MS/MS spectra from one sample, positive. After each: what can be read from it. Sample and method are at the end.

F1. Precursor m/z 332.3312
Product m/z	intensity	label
58.0652	12.2	C3H8N+
91.0542	31.9	C7H7+
119.0858	1.1
240.2677	27.5	C16H34N+ loss of C7H8
241.2715	0.6
332.3302	100.0	C23H42N+ (precursor)
Result: Benzyl-dimethyl-tetradecylammonium, CCCCCCCCCCCCCC[N+](C)(C)Cc1ccccc1 or a close isomer (C23H42N, [M]+). Class: Benzene and substituted derivatives. RT = 24.8 min.
Candidates for C23H42N [M]+, with the chance of each: Benzyl-dimethyl-tetradecylammonium, CCCCCCCCCCCCCC[N+](C)(C)Cc1ccccc1: 97%; other: 3%

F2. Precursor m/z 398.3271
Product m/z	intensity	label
60.0811	17.3	C3H10N+
85.0287	100.0	C4H5O2+
144.1015	3.4
237.2197	4.2	C16H29O+
339.2516	6.9	C20H35O4+ loss of C3H9N
398.3257	79.3	C23H44NO4+ (precursor)
Result: CAR 16:1, C23H43NO4, [M+H]+; acylcarnitine by its class-specific fragments. RT = 24.9 min

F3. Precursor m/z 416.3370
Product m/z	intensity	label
57.0697	2.3
60.0807	10.5	C3H10N+
69.0686	3.2
74.0972	8.6	C4H12N+
76.0401	7.3	C2H6NO2+
81.0709	1.7
85.0282	79.9	C4H5O2+
87.0440	1.7
97.1015	3.0
103.0391	4.0	C4H7O3+
105.0697	2.2
119.0860	1.9
145.0494	9.8	C6H9O4+
149.1309	1.9
219.2101	2.1
237.2166	2.9
323.2730	2.6
339.2491	6.6
341.2822	3.0
357.2698	1.8
398.2891	2.1
416.3352	100.0	C23H46NO5+ (precursor)
Result: Fragments are those of a acylcarnitine. Mass fits CAR 16:0;O, C23H45NO5, as [M+H]+. RT = 24.9 min

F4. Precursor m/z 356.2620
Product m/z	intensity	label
55.0541	13.2	C4H7+
61.0113	17.8	C2H5S+
67.0545	30.6	C5H7+
69.0700	37.9	C5H9+
81.0699	100.0	C6H9+
83.0850	23.6	C6H11+
87.0261	23.3	C4H7S+
93.0700	26.9	C7H9+
95.0854	77.2	C7H11+
101.0421	15.8	C5H9S+
107.0853	28.6	C8H11+
109.1010	28.1	C8H13+
119.0840	13.1
121.1011	28.7	C9H13+
123.1171	22.3	C9H15+
133.1004	13.7	C10H13+
135.1165	16.5	C10H15+
157.1037	22.6	C9H17S+
161.1316	15.7	C12H17+
171.1194	16.7	C10H19S+
279.2159	17.9
339.2341	42.2	C20H35O2S+ loss of NH3
Result: Ion C20H38NO2S+; neutral C20H37NO2S, RDBE 3; structure open. RT = 24.9 min

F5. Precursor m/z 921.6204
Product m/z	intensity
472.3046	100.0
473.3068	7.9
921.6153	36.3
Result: Composition C52H86N2NaO10+; not identified further. Class: Steroids and steroid derivatives. RT = 25.0 min

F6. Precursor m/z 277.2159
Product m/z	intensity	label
43.0545	17.7
55.0547	22.3	C4H7+
67.0545	37.6	C5H7+
69.0706	27.6	C5H9+
77.0386	9.9
79.0543	87.3	C6H7+
81.0705	30.1	C6H9+
83.0844	9.0	C6H11+
91.0543	16.7	C7H7+
93.0700	100.0	C7H9+
95.0854	33.0	C7H11+
105.0697	11.9	C8H9+
107.0852	65.1	C8H11+
109.1009	17.2	C8H13+
119.0850	10.1	C9H11+
121.1012	71.9	C9H13+
133.1011	23.9	C10H13+
135.1165	53.6	C10H15+
147.1166	21.9	C11H15+
149.1316	22.8	C11H17+
163.1491	7.2
277.2131	23.4	C18H29O2+ (precursor)
Result: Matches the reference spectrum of FA 18:3;O: C18H30O3, ion [M+H-H2O]+. (fatty acid). RT = 25.2 min

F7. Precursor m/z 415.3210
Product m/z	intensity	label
55.0547	16.7	C4H7+
83.0850	6.4	C6H11+
95.0849	6.2	C7H11+
97.1007	38.1	C7H13+
119.0858	7.3	C9H11+
133.1010	12.3	C10H13+
135.1152	6.8
145.1010	14.8	C11H13+
147.1168	16.0	C11H15+
159.1158	14.0	C12H15+
191.1778	6.5
197.1299	8.2
199.1455	8.7
232.0940	29.9
253.1953	36.7	C19H25+
255.2099	20.6	C19H27+
271.2039	100.0	C19H27O+
309.2573	8.8	C23H33+
351.3023	67.2	C26H39+ loss of CH2O2 + H2O
369.3145	43.3	C26H41O+ loss of CH2O2
397.3078	13.6	C27H41O2+ loss of H2O
415.3184	23.9	C27H43O3+ (precursor)
Result: Composition C27H43O3+; not identified further. RT = 25.3 min

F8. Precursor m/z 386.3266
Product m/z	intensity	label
45.0341	4.7	C2H5O+
57.0701	13.2	C4H9+
60.0804	16.7	C3H10N+
70.0731	5.5
71.0490	3.8
71.0836	4.8
85.0283	100.0	C4H5O2+
109.0982	5.4
160.0957	3.8
163.1099	7.2
180.8695	3.9
215.1429	6.6
221.1282	5.4
267.1763	5.3
313.1208	13.0
327.2506	10.8	C19H35O4+ loss of C3H9N
351.2268	6.3
351.2455	4.4
353.1073	5.7
368.1512	4.1
368.2487	5.1
386.3259	63.2	C22H44NO4+ (precursor)
Result: [M+H]+ of CAR 15:0, C22H43NO4 (rule-based lipid annotation). RT = 25.3 min

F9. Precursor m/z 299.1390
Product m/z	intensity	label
107.0855	1.6	C8H11+
109.0981	1.3
183.0909	2.1	C12H11N2+
198.1134	3.2
211.1253	5.0
212.1316	6.4	C14H16N2+•
222.0918	1.8	C15H12NO+ loss of C2H7NO2
225.1017	7.6	C14H13N2O+ loss of C3H6O2
226.1091	3.2	C14H14N2O+•
238.1227	2.1	C16H16NO+ loss of CH3NO2
239.1173	7.2	C15H15N2O+ loss of C2H4O2
240.1257	11.4	C15H16N2O+•
254.1178	3.5	C16H16NO2+ loss of CH3NO
254.1358	2.6
255.1491	1.8	C16H19N2O+ loss of CO2
256.1223	2.1
257.1280	7.2	C15H17N2O2+ loss of C2H2O
271.1432	27.1	C16H19N2O2+ loss of CO
281.1252	1.5
282.1108	1.9	C17H16NO3+ loss of NH3
284.1142	7.9	C16H16N2O3+•
299.1380	100.0	C17H19N2O3+ (precursor)
Result: The ion is best explained as C17H19N2O3+. RT = 25.5 min

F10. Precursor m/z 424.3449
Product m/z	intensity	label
55.0544	2.2
60.0810	14.0	C3H10N+
69.0699	6.1	C5H9+
81.0699	1.9
83.0855	5.2	C6H11+
85.0285	75.0	C4H5O2+
95.0855	1.8
97.1009	3.7	C7H13+
109.1010	1.7
144.1011	2.6
245.2255	1.6
263.2357	1.7
424.3419	100.0	C25H46NO4+ (precursor)
Result: Composition C25H46NO4+; not identified further. Class: Fatty Acyls. RT = 25.6 min

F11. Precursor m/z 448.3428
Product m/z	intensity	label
55.0541	1.4	C4H7+
60.0811	15.7	C3H10N+
67.0545	5.2	C5H7+
69.0699	2.9	C5H9+
79.0545	2.3	C6H7+
81.0698	6.7	C6H9+
83.0856	2.4	C6H11+
85.0285	41.5	C4H5O2+
91.0541	1.7	C7H7+
93.0696	3.6	C7H9+
95.0856	6.3	C7H11+
107.0850	2.8	C8H11+
109.1005	2.2	C8H13+
119.0850	1.9	C9H11+
121.1007	3.8	C9H13+
123.1163	1.4	C9H15+
133.1002	2.4	C10H13+
135.1168	2.1	C10H15+
144.1012	2.9	C7H14NO2+
147.1161	1.8	C11H15+
157.0484	3.8	C7H9O4+
448.3417	100.0	C27H46NO4+ (precursor)
Result: [M+H]+ of CAR 20:4, C27H45NO4; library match, given at the level the spectrum supports. Belongs to acylcarnitine. RT = 25.6 min

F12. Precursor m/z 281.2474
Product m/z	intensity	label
43.0550	34.4	C3H7+
55.0544	27.7	C4H7+
57.0697	60.9	C4H9+
69.0694	100.0	C5H9+
71.0853	36.0	C5H11+
79.0543	13.7	C6H7+
81.0693	65.4	C6H9+
83.0849	52.6	C6H11+
91.0515	17.7
95.0854	72.9	C7H11+
97.0998	33.7
99.0796	39.6	C6H11O+
105.0708	19.3
107.0840	23.5
109.0631	15.5
109.1004	52.7	C8H13+
133.0983	26.7
137.1307	23.6
141.1266	13.5	C9H17O+
170.9952	21.4
173.1301	20.5
245.2227	13.1
Result: Composition C18H33O2+; not identified further. Class: Fatty Acyls. RT = 25.7 min

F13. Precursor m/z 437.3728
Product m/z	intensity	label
41.0392	2.6
56.0496	2.5
69.0697	4.0
95.0855	5.0	C7H11+
97.1000	3.0
109.0644	2.4
133.1010	2.1
147.1160	2.7
210.1841	100.0	C13H24NO+
211.1868	3.1
227.2114	56.7	C13H27N2O+
396.0996	2.5
420.3458	10.9	C26H46NO3+ loss of NH3
437.3666	5.9
Result: Composition C26H49N2O3+; not identified further. RT = 25.8 min

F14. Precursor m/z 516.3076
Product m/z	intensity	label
86.0965	12.6	C5H12N+
104.1069	82.7	C5H14NO+
105.1107	3.3
125.0005	3.8
184.0726	100.0	C5H15NO4P+
258.1071	2.5
303.1534	2.7
498.2952	11.9	C26H45NO6P+ loss of H2O
516.3088	62.5	C26H47NO7P+ (precursor)
Result: Level 3: LPC 18:4 | C26H46NO7P | [M+H]+. RT = 25.9 min

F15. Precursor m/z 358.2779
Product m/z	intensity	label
55.0548	24.8	C4H7+
57.0704	42.5	C4H9+
61.0108	43.1	C2H5S+
67.0543	19.6	C5H7+
69.0701	55.4	C5H9+
71.0854	23.0	C5H11+
81.0698	37.2	C6H9+
83.0858	78.5	C6H11+
95.0859	62.9	C7H11+
97.1013	54.6	C7H13+
107.0853	17.1	C8H11+
109.1012	37.1	C8H13+
111.1158	25.1	C8H15+
119.0850	21.4	C9H11+
121.1004	18.7	C9H13+
123.1166	20.8	C9H15+
133.1016	25.3	C10H13+
147.1165	19.3	C11H15+
175.1479	17.6	C13H19+
245.2249	31.9	C18H29+
340.2831	27.4
341.2502	100.0	C20H37O2S+ loss of NH3
Result: C20H40NO2S+ fits the precursor and fragments; [M+H]+ of C20H39NO2S. Structure not assigned. RT = 25.9 min

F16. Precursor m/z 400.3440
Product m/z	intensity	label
60.0811	12.8	C3H10N+
85.0285	100.0	C4H5O2+
144.1013	2.4
239.2355	3.6
341.2676	11.8	C20H37O4+ loss of C3H9N
400.3415	81.5	C23H46NO4+ (precursor)
Result: Composition C23H46NO4+; not identified further. Class: Fatty Acyls. RT = 26.0 min

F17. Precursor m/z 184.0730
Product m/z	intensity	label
44.0134	2.8
45.0341	14.9	C2H5O+
45.0572	2.6
51.9414	2.0
58.0646	3.7
60.0812	25.3	C3H10N+
71.0729	12.6
74.0665	3.0
86.0964	100.0	C5H12N+ loss of H3PO4
98.9846	21.2	H4O4P+ loss of C5H11N
100.1111	3.1
104.1068	8.2	C5H14NO+ loss of HPO3
124.1134	2.3
124.9989	73.8	C2H6O4P+ loss of C3H9N
154.0744	3.4
166.0606	4.9
169.0621	3.1
184.0725	22.9	C5H15NO4P+ (precursor)
Result: Composition C5H15NO4P+; not identified further. RT = 26.0 min

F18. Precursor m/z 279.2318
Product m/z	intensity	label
55.0545	8.2	C4H7+
67.0545	88.2	C5H7+
69.0699	12.0	C5H9+
79.0543	5.5	C6H7+
81.0700	100.0	C6H9+
83.0857	6.4	C6H11+
93.0696	9.1	C7H9+
95.0857	88.1	C7H11+
97.1010	3.0
107.0853	7.6	C8H11+
109.1010	28.9	C8H13+
119.0846	3.1
121.1007	6.9	C9H13+
123.1165	15.9	C9H15+
131.0853	4.4	C10H11+
135.1159	6.0	C10H15+
137.1316	8.4	C10H17+
149.1320	4.9	C11H17+
151.1478	2.8
159.1161	2.9
173.1321	5.1
279.2303	3.0	C18H31O2+ (precursor)
Result: Composition C18H31O2+; not identified further. Class: Fatty Acyls. RT = 26.1 min

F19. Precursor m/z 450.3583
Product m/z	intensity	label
55.0544	1.5	C4H7+
60.0812	12.2	C3H10N+
67.0542	4.1	C5H7+
69.0698	3.1	C5H9+
81.0701	9.6	C6H9+
83.0858	1.7	C6H11+
85.0284	36.5	C4H5O2+
93.0698	0.8
95.0854	10.3	C7H11+
97.1009	1.0
109.1011	5.0	C8H13+
121.1001	0.8
123.1167	2.7	C9H15+
135.1156	0.9
137.1321	1.3
144.1013	2.2	C7H14NO2+
151.1477	1.0
159.1167	0.7
279.1586	0.8
307.1898	1.4
391.2832	1.8	C24H39O4+ loss of C3H9N
450.3577	100.0	C27H48NO4+ (precursor)
Result: CAR 20:3, C27H47NO4, [M+H]+; acylcarnitine by its class-specific fragments. RT = 26.2 min

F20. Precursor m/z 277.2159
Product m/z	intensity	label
43.0545	25.2	C3H7+
55.0543	46.3	C4H7+
67.0543	83.9	C5H7+
69.0703	100.0	C5H9+
71.0863	21.1	C5H11+
79.0538	81.3	C6H7+
81.0337	63.7	C5H5O+
81.0698	89.5	C6H9+
93.0696	74.0	C7H9+
95.0489	56.6	C6H7O+
95.0854	38.0	C7H11+
105.0701	22.3	C8H9+
107.0852	26.4	C8H11+
109.0639	22.4	C7H9O+
109.1016	24.3	C8H13+
119.0858	26.6	C9H11+
121.0991	22.6
133.0998	28.5
135.1165	43.3	C10H15+
151.1114	24.2	C10H15O+
165.1275	30.5	C11H17O+
277.2138	28.3	C18H29O2+ (precursor)
Result: Composition C18H29O2+; not identified further. RT = 26.2 min

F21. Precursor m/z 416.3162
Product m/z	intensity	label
76.0390	100.0	C2H6NO2+
81.0697	6.0	C6H9+
85.0646	20.0	C5H9O+
95.0852	7.0	C7H11+
109.0998	11.1
121.1003	7.2	C9H13+
135.1151	17.3
147.1159	10.5	C11H15+
149.1322	8.8	C11H17+
161.1322	7.2	C12H17+
187.1482	8.7	C14H19+
189.1620	6.1
201.1622	8.1	C15H21+
203.1790	5.5	C15H23+
213.1604	13.8
215.1767	8.1
226.1428	5.5	C12H20NO3+
227.1792	10.8	C17H23+
241.1931	9.2	C18H25+
323.2714	48.4	C24H35+ loss of C2H7NO3
341.2818	49.0	C24H37O+ loss of C2H5NO2
416.3143	62.6	C26H42NO3+ (precursor)
Result: Composition C26H42NO3+; not identified further. Class: Steroids and steroid derivatives. RT = 26.3 min

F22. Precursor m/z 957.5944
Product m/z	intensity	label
104.1070	15.9	C5H14NO+
431.2140	4.0
490.2889	41.4
491.2939	3.5
957.5899	100.0	C44H92N2NaO14P2+ (precursor)
Result: Composition C44H92N2NaO14P2+; not identified further. Class: Glycerophospholipids. RT = 26.4 min

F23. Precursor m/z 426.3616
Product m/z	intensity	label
57.0703	1.6
60.0814	14.2	C3H10N+
85.0289	77.6	C4H5O2+
144.1015	2.4
265.2516	2.3
367.2837	5.3	C22H39O4+ loss of C3H9N
426.3582	100.0	C25H48NO4+ (precursor)
Result: Composition C25H48NO4+; not identified further. Class: Fatty Acyls. RT = 26.4 min

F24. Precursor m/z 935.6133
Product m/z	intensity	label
104.1070	4.5	C5H14NO+
184.0695	3.1
450.2976	3.7
468.3069	44.4
469.3103	4.7
490.2914	2.8
571.4044	2.2
896.7863	1.5
929.1846	0.9
935.6079	100.0	C44H93N2O14P2+ (precursor)
Result: Composition C44H93N2O14P2+; not identified further. Class: Glycerophospholipids. RT = 26.4 min

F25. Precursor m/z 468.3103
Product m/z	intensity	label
60.0811	3.0
86.0963	7.7	C5H12N+
104.1072	90.8	C5H14NO+
124.9996	2.1
184.0729	100.0	C5H15NO4P+
258.1096	2.2
285.2415	2.7
450.2968	12.9	C22H45NO6P+ loss of H2O
468.3076	53.9	C22H47NO7P+ (precursor)
Result: Fragments are those of a lysophosphatidylcholine. Mass fits LPC 14:0, C22H46NO7P, as [M+H]+. RT = 26.5 min

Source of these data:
Source: Homo sapiens
Acquired on: 6545 Q-TOF LC/MS
Study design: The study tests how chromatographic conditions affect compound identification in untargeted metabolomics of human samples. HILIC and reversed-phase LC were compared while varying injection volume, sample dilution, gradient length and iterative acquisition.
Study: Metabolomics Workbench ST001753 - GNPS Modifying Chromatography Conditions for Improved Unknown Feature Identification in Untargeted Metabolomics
Tags: GNPS
Repository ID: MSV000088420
